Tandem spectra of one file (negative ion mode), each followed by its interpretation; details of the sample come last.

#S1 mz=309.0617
strong (>30%): 193.0506 [C10H9O4-] 134.0375 [C8H6O2-•]
medium (5-30%): 71.0139 [C3H3O2-] 133.0295 115.0038 [C4H3O4-] 117.0347 [C8H5O-] 149.0614 [C9H9O2-] 194.0540 177.0196 119.0504 178.0271 59.0139
weak (<5%): 163.0403 105.0346
Result: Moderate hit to feruloyl malate, COc1cc(C=CC(=O)OC(CC(=O)O)C(=O)O)ccc1O; C14H14O8 as [M-H]-. The formula is firmer than the structure. Compound class: Cinnamic acids and derivatives. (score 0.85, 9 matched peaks). Energy setting: 27.5.

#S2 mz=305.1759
strong (>30%): 305.1758 [precursor] 287.1653 [C18H23O3- (loss of H2O)] 71.0502 [C4H7O-]
medium (5-30%): 95.0502 [C6H7O-] 189.1286 [C13H17O-] 109.0659 [C7H9O-] 165.0922 [C10H13O2-] 249.1494 [C15H21O3- (loss of C3H4O)] 243.1753 [C17H23O- (loss of CH2O3)] 205.1598 [C14H21O-] 233.1178 288.1689 121.0661 [C8H9O-]
weak (<5%): 69.9867
Result: Composition C18H25O4-; not identified further. Confidence 1.00. Energy setting: 27.5.

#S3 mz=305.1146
strong (>30%): 138.0562 [C7H8NO2-]
medium (5-30%): 305.1144 [precursor] 261.1244 [C14H17N2O3- (loss of CO2)]
weak (<5%): 233.0935 [C12H13N2O3- (loss of C3H4O2)] 122.0375 96.0456 [C5H6NO-] 82.0298 139.0596 71.0139 94.0300 122.0612
Result: Ion C15H17N2O5-, likely [M-H]- of C15H18N2O5; structure open. Confidence 0.99. Energy setting: 27.5.

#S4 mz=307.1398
strong (>30%): 59.0138 [C2H3O2-]
medium (5-30%): 71.0138 [C3H3O2-] 265.1295 [C11H21O7- (loss of C2H2O)] 101.0243 [C4H5O3-] 307.1389 [precursor] 143.0463 124.0403
weak (<5%): 128.0358 85.0295 [C4H5O2-] 161.0463 73.0295 144.0493 113.0244 138.0561
Result: Ion C13H23O8-, likely [M-H]- of C13H24O8; structure open. Confidence 0.95. Energy setting: 27.5.

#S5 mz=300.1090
strong (>30%): 138.0561 [C7H8NO2-]
medium (5-30%): 123.0327 300.1089 [precursor]
weak (<5%): 138.0281 137.0245 139.0598 93.0346 124.0073
Result: Composition C13H18NO7-; not identified further. Confidence 1.00. Energy setting: 27.5.

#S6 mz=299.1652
strong (>30%): 299.1651 [precursor] 145.0295 [C9H5O2-]
medium (5-30%): 117.0347 [C8H5O-] 284.0326
weak (<5%): 119.0503 [C8H7O-] 121.0294 [C7H5O2-] 146.0327 136.9879 65.0031 163.0401
Result: Ion C19H23O3-, likely [M-H]- of C19H24O3; structure open. Class: Cinnamic acids and derivatives. Confidence 0.93. Energy setting: 27.5.
Chance of each structure for C19H24O3 [M-H]-: CC1(C)C2CCC1(C)C(OC(=O)C=Cc1ccc(O)cc1)C2 0.41; CC12CCC(C(OC(=O)C=Cc3ccc(O)cc3)C1)C2(C)C 0.19; CC12CCC(C1)C(C)(C)C2OC(=O)C=Cc1ccc(O)cc1 0.14; none of these 0.26

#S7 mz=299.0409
strong (>30%): 167.0350 [C8H7O4-] 137.0245 [C7H5O3-] 59.0138 [C2H3O2-] 93.0346 [C6H5O-] 87.0088 [C3H3O3-] 152.0116 [C7H4O4-•]
medium (5-30%): 103.0037 [C3H3O4-] 123.0453 [C7H7O2-] 130.9987 [C4H3O5-] 108.0219 [C6H4O2-•] 284.0321 91.0191
weak (<5%): 168.0388 72.9931
Result: Ion C12H11O9-, likely [M-H]- of C12H12O9; structure open. Class: Benzene and substituted derivatives. Confidence 0.99. Energy setting: 27.5.

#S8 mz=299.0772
strong (>30%): 137.0244 [C7H5O3-] 93.0346 [C6H5O-]
medium (5-30%): 138.0561
weak (<5%): 138.0279 71.0139 123.0328 94.0379
Result: Ion C13H15O8-, likely [M-H]- of C13H16O8; structure open. Class: Organooxygen compounds. Confidence 0.99. Energy setting: 27.5.
Chance of each structure for C13H16O8 [M-H]-: Benzoic acid + 1O, O-Hex, O=C(O)c1ccc(OC2OC(CO)C(O)C(O)C2O)cc1 0.15; none of these 0.85

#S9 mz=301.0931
strong (>30%): 139.0402 [C7H7O3-]
medium (5-30%): 123.0089 138.0324 [C7H6O3-•] 121.0296 [C7H5O2-] 93.0346 [C6H5O-]
weak (<5%): 140.0435 301.0940 [precursor]
Result: Ion C13H17O8-, likely [M-H]- of C13H18O8; structure open. Class: Organooxygen compounds. Confidence 0.98. Energy setting: 27.5.
Chance of each structure for C13H18O8 [M-H]-: Calleryanin, OCc1ccc(OC2OC(CO)C(O)C(O)C2O)c(O)c1 0.07; OCc1ccc(O)c(OC2OC(CO)C(O)C(O)C2O)c1 (in silico) 0.03; none of these 0.90

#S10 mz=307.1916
strong (>30%): 307.1916 [precursor] 289.1810 [C18H25O3- (loss of H2O)]
medium (5-30%): 245.1911 [C17H25O- (loss of CH2O3)] 171.1026 [C9H15O3-] 135.0819 [C9H11O-] 185.1185 [C10H17O3-] 97.0660 [C6H9O-] 151.1131 [C10H15O-] 209.1179 [C12H17O3- (loss of C6H10O)] 125.0975 [C8H13O-] 290.1848 211.1343 [C12H19O3- (loss of C6H8O)] 123.0818 [C8H11O-] 59.0139 [C2H3O2-]
Result: Composition C18H27O4-; not identified further. Confidence 1.00. Energy setting: 27.5.

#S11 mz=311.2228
strong (>30%): 311.2230 [precursor]
medium (5-30%): 293.2124 [C18H29O3- (loss of H2O)] 211.1341 [C12H19O3-] 197.1187 [C11H17O3-] 171.1025 [C9H15O3-] 129.0923 [C7H13O2-]
weak (<5%): 193.1235 [C12H17O2-] 181.1233 [C11H17O2-] 199.1344 [C11H19O3-] 139.1129 169.1235 [C10H17O2-] 57.0344 113.0970 [C7H13O-] 70.9301
Result: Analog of FA 18:2;O; mass difference +15.9949, +O. Formula C18H32O4, [M-H]-. The link is tentative. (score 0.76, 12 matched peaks). Energy setting: 27.5.

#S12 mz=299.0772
strong (>30%): 137.0244 [C7H5O3-] 59.0138 [C2H3O2-] 299.0774 [precursor]
medium (5-30%): 93.0346 [C6H5O-] 89.0244 [C3H5O3-] 179.0350 [C9H7O4-] 71.0138 [C3H3O2-] 239.0561 [C11H11O6- (loss of C2H4O2)] 101.0244 [C4H5O3-] 113.0246 [C5H5O3-] 119.0350 [C4H7O4-] 167.0351 [C8H7O4-]
weak (<5%): 136.0168 151.0398
Result: Ion C13H15O8-, likely [M-H]- of C13H16O8; structure open. Confidence 0.99. Energy setting: 27.5.
Chance of each structure for C13H16O8 [M-H]-: O=C(OCC1OC(O)C(O)C(O)C1O)c1ccc(O)cc1 0.23; none of these 0.77

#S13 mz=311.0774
strong (>30%): 165.0404 [C5H9O6-] 163.0401 [C9H7O3-] 134.0374 [C8H6O2-•] 59.0138 [C2H3O2-] 119.0503 [C8H7O-] 135.0454 [C8H7O2-] 149.0092 [C4H5O6-] 75.0087 [C2H3O3-] 136.0166 [C7H4O3-•]
medium (5-30%): 179.0350 [C9H7O4-] 87.0088 [C3H3O3-] 231.1026 129.0195 [C5H5O4-] 147.0300 [C5H7O5-]
Result: Ion C14H15O8-, likely [M-H]- of C14H16O8; structure open. Class: Cinnamic acids and derivatives. Confidence 0.97. Energy setting: 27.5.

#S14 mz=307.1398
strong (>30%): 307.1407 [precursor] 145.0871 [C7H13O3-] 59.0138 [C2H3O2-]
medium (5-30%): 71.0138 [C3H3O2-] 89.0245 [C3H5O3-] 99.0816 [C6H11O-] 101.0244 [C4H5O3-] 187.0769 [C12H11O2-] 113.0245 [C5H5O3-] 119.0350 [C4H7O4-] 85.0296 [C4H5O2-] 263.1294
weak (<5%): 202.0631 231.1014
Result: Ion C13H23O8-, likely [M-H]- of C13H24O8; structure open. Class: Fatty Acyls. Confidence 0.98. Energy setting: 27.5.

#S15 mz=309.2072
strong (>30%): 291.1968 [C18H27O3- (loss of H2O)] 309.2070 [precursor] 137.0974 [C9H13O-] 171.1029 [C9H15O3-] 155.1079 [C9H15O2-] 83.0503 [C5H7O-]
medium (5-30%): 193.1235 [C12H17O2-] 292.2015 84.0216 139.1133 [C9H15O-] 80.0269 99.0819 [C6H11O-] 153.0921 [C9H13O2-] 265.2173 [C17H29O2- (loss of CO2)]
Result: Composition C18H29O4-; not identified further. Confidence 1.00. Energy setting: 27.5.

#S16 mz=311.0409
strong (>30%): 149.0092 [C4H5O6- (*OC(C(=O)O)C(O)C(=O)O)] 179.0350 [C9H7O4- caffeate] 135.0453 [C8H7O2- (*C=Cc1ccc(O)c(O)c1)]
medium (5-30%): 87.0088 [C3H3O3-] 59.0138 [C2H3O2- acetate or sugar cross-ring ion] 72.9930 [C2HO3-] 103.0038 [C3H3O4-] 134.0372
weak (<5%): 180.0385 136.0484 130.9984 150.0128
Result: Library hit: caftaric acid; C13H12O9; [M-H]-; O=C(C=Cc1ccc(O)c(O)c1)OC(C(=O)O)C(O)C(=O)O. Class: Cinnamic acids and derivatives. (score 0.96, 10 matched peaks). Energy setting: 27.5.

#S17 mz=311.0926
strong (>30%): 311.0924 [precursor] 249.0919 [C17H13O2- (loss of CH2O3)] 93.0346 [C6H5O-]
medium (5-30%): 119.0503 [C8H7O-] 143.0504 [C10H7O-] 149.0093 163.0403 [C9H7O3-] 135.0453 [C8H7O2-] 96.9932 [C4HO3-] 179.0351 [C9H7O4-] 293.0819 [C18H13O4- (loss of H2O)] 115.0555 [C9H7-] 147.0454 [C9H7O2-] 221.0971 [C16H13O- (loss of C2H2O4)]
Result: Ion C18H15O5-, likely [M-H]- of C18H16O5; structure open. Confidence 0.98. Energy setting: 27.5.

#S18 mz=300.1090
strong (>30%): 138.0561 [C7H8NO2-]
medium (5-30%): 123.0326 300.1089 [precursor]
weak (<5%): 139.0599 138.0282 137.0244 93.0347
Result: Composition C13H18NO7-; not identified further. Confidence 1.00. Energy setting: 27.5.

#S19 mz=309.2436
strong (>30%): 309.2432 [precursor] 277.2172 [C18H29O2- (loss of CH4O)] 96.9601
medium (5-30%): 179.1443 [C12H19O-] 209.1546 [C13H21O2-] 291.1957 151.0760 [C9H11O2-] 197.1181 [C11H17O3-] 59.0137 [C2H3O2-] 278.2204 152.0839
weak (<5%): 79.9575 111.0815 [C7H11O-] 151.0393
Result: Ion C19H33O3-, likely [M-H]- of C19H34O3; structure open. Class: Fatty Acyls. Confidence 0.97. Energy setting: 27.5.

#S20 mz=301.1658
strong (>30%): 183.1389 [C11H19O2-]
medium (5-30%): 301.1658 [precursor]
weak (<5%): 184.1424 227.1288 [C12H19O4- (loss of C3H6O2)] 165.1284 209.1183
Result: Ion C15H25O6-, likely [M-H]- of C15H26O6; structure open. Confidence 0.99. Energy setting: 27.5.

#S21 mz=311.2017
strong (>30%): 149.0972 [C10H13O-] 311.2021 [precursor]
medium (5-30%): 183.0120 150.1006
weak (<5%): 133.0660
Result: Ion C21H27O2-, likely [M-H]- of C21H28O2; structure open. Class: Benzene and substituted derivatives. Confidence 1.00. Energy setting: 27.5.
Chance of each structure for C21H28O2 [M-H]-: 4-tert-butyl-2-[(5-tert-butyl-2-hydroxyphenyl)methyl]phenol, CC(C)(C)c1ccc(O)c(Cc2cc(C(C)(C)C)ccc2O)c1 0.13; Cc1ccc(C(C)C)c(O)c1Cc1c(C)ccc(C(C)C)c1O 0.09; 2-tert-butyl-6-[(3-tert-butyl-2-hydroxyphenyl)methyl]phenol, CC(C)(C)c1cccc(Cc2cccc(C(C)(C)C)c2O)c1O 0.05; 4-butan-2-yl-2-[(5-butan-2-yl-2-hydroxyphenyl)methyl]phenol, CCC(C)c1ccc(O)c(Cc2cc(C(C)CC)ccc2O)c1 0.04; Cc1cc(Cc2cc(C)c(C(C)C)cc2O)c(O)cc1C(C)C 0.03; none of these 0.66

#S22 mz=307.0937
strong (>30%): 134.0375 [C8H6O2-•] 100.0405 [C4H6NO2-] 115.0514 [C4H7N2O2-] 233.0455 [C12H9O5- (loss of C2H6N2O)] 144.0303 [C5H6NO4-] 235.1088 [C12H15N2O3- (loss of C2O3)]
medium (5-30%): 162.0324 [C9H6O3-•] 72.0455 [C3H6NO-] 245.0930 [C13H13N2O3- (loss of CH2O3)] 135.0459 [C8H7O2-] 205.0508 [C11H9O4-] 190.0273 [C10H6O4-•] 178.0272 [C9H6O4-•] 161.0244 [C9H5O3-]
Result: Ion C14H15N2O6-, likely [M-H]- of C14H16N2O6; structure open. Class: Carboxylic acids and derivatives. Confidence 0.92. Energy setting: 27.5.

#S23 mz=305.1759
strong (>30%): 305.1759 [precursor] 287.1654 [C18H23O3- (loss of H2O)] 71.0502 [C4H7O-]
medium (5-30%): 95.0503 [C6H7O-] 189.1288 [C13H17O-] 249.1497 [C15H21O3- (loss of C3H4O)] 109.0659 [C7H9O-] 165.0919 [C10H13O2-] 205.1594 [C14H21O-] 243.1747 233.1181 [C14H17O3- (loss of C4H8O)] 288.1688 121.0658 [C8H9O-]
weak (<5%): 147.0815 [C10H11O-]
Result: Composition C18H25O4-; not identified further. Confidence 1.00. Energy setting: 27.5.

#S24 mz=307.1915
strong (>30%): 289.1810 [C18H25O3- (loss of H2O)] 307.1915 [precursor] 245.1908 [C17H25O- (loss of CH2O3)]
medium (5-30%): 209.1183 [C12H17O3- (loss of C6H10O)] 185.1183 [C10H17O3-] 191.1440 [C13H19O-] 163.1127 [C11H15O-] 125.0974 [C8H13O-] 290.1841 97.0659 [C6H9O-] 137.0973 [C9H13O-] 207.1025 [C12H15O3-] 123.0456 [C7H7O2-] 225.1138 [C12H17O4- (loss of C6H10)]
Result: Composition C18H27O4-; not identified further. Confidence 1.00. Energy setting: 27.5.

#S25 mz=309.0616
strong (>30%): 193.0505 [C10H9O4-] 134.0374 [C8H6O2-•]
medium (5-30%): 71.0138 [C3H3O2-] 133.0296 [C8H5O2-] 115.0038 [C4H3O4-] 117.0346 [C8H5O-] 119.0503 [C8H7O-] 178.0266 149.0611 [C9H9O2-] 177.0199 [C9H5O4-] 163.0399 [C9H7O3-] 135.0443 59.0138 [C2H3O2-]
weak (<5%): 194.0540
Result: feruloyl malate, COc1cc(C=CC(=O)OC(CC(=O)O)C(=O)O)ccc1O or a close isomer (C14H14O8, [M-H]-). Class: Cinnamic acids and derivatives. Confidence 0.93. Energy setting: 27.5.
Chance of each structure for C14H14O8 [M-H]-: feruloyl malate, COc1cc(C=CC(=O)OC(CC(=O)O)C(=O)O)ccc1O 0.47; none of these 0.53

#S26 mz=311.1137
strong (>30%): 59.0138 [C2H3O2-] 134.0375 [C8H6O2-•]
medium (5-30%): 135.0455 [C8H7O2-] 149.0092 [C4H5O6-] 109.0296 [C6H5O2-] 179.0353 [C9H7O4-] 136.0168 [C7H4O3-•] 151.0401 [C8H7O3-] 137.0248 [C7H5O3-] 72.9931 [C2HO3-] 311.1133 [precursor] 87.0088 [C3H3O3-] 71.0140 [C3H3O2-]
weak (<5%): 101.0246 [C4H5O3-]
Result: Composition C15H19O7-; not identified further. Confidence 0.98. Energy setting: 27.5.
Chance of each structure for C15H20O7 [M-H]-: CC(=O)OCC1OC(OCc2ccccc2)C(O)C(O)C1O 0.08; CC(=O)OC1C(O)C(O)C(O)C(OCc2ccccc2)C1O 0.03; none of these 0.89

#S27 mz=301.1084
strong (>30%): 286.0848 [C16H14O5-•] 301.1080 [precursor] 136.0167 [C7H4O3-•] 150.0323 [C8H6O3-•]
medium (5-30%): 271.0612 [C15H11O5- (loss of C2H6)] 165.0557 [C9H9O3-] 137.0248 [C7H5O3-] 149.0609 [C9H9O2-] 109.0296 [C6H5O2-] 124.0169 [C6H4O3-•] 139.0403 [C7H7O3-] 161.0247 [C9H5O3-] 287.0878 123.0090
Result: Ion C17H17O5-, likely [M-H]- of C17H18O5; structure open. Confidence 1.00. Energy setting: 27.5.

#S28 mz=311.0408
strong (>30%): 135.0453 [C8H7O2- (*C=Cc1ccc(O)c(O)c1)] 149.0093 [C4H5O6- (*OC(C(=O)O)C(O)C(=O)O)] 179.0350 [C9H7O4- caffeate]
medium (5-30%): 87.0088 [C3H3O3-] 59.0138 [C2H3O2- acetate or sugar cross-ring ion] 72.9930 [C2HO3-] 103.0038 [C3H3O4-] 134.0374 180.0387
weak (<5%): 136.0486 130.9991 107.0502 71.1016 105.0192
Result: C13H12O9, seen as [M-H]-. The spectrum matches caftaric acid, O=C(C=Cc1ccc(O)c(O)c1)OC(C(=O)O)C(O)C(=O)O (MSI level 2). Compound class: Phenylpropanoids and polyketides > Cinnamic acids and derivatives. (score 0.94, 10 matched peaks). Energy setting: 27.5.

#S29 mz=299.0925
strong (>30%): 299.0924 [precursor] 269.0455 [C15H9O5- (loss of C2H6)] 121.0296 [C7H5O2-]
medium (5-30%): 147.0089 162.0324 [C9H6O3-•] 284.0688 [C16H12O5-•] 91.0190 241.0509 [C14H9O4- (loss of C3H6O)] 135.0089 226.0275 283.0611 [C16H11O5- (loss of CH4)] 201.0556 [C12H9O3- (loss of C5H6O2)] 284.0330
weak (<5%): 225.0559 [C14H9O3- (loss of C3H6O2)]
Result: Ion C17H15O5-, likely [M-H]- of C17H16O5; structure open. Confidence 1.00. Energy setting: 27.5.

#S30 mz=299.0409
strong (>30%): 137.0245 [C7H5O3-] 93.0346 [C6H5O-]
medium (5-30%): 59.0138 [C2H3O2-] 87.0088 [C3H3O3-] 103.0037 [C3H3O4-] 167.0349 [C8H7O4-] 138.0561
weak (<5%): 123.0455 [C7H7O2-] 130.9988 [C4H3O5-] 152.0118 284.0321 108.0218 138.0277 71.0138
Result: Ion C12H11O9-, likely [M-H]- of C12H12O9; structure open. Confidence 0.97. Energy setting: 27.5.

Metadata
Species named by the depositors: Pterocarpus macrocarpus
MS platform: Q Exactive
Title: Reference metabolome of Pterocarpus macrocarpus, several tissues, redundant spectra removed
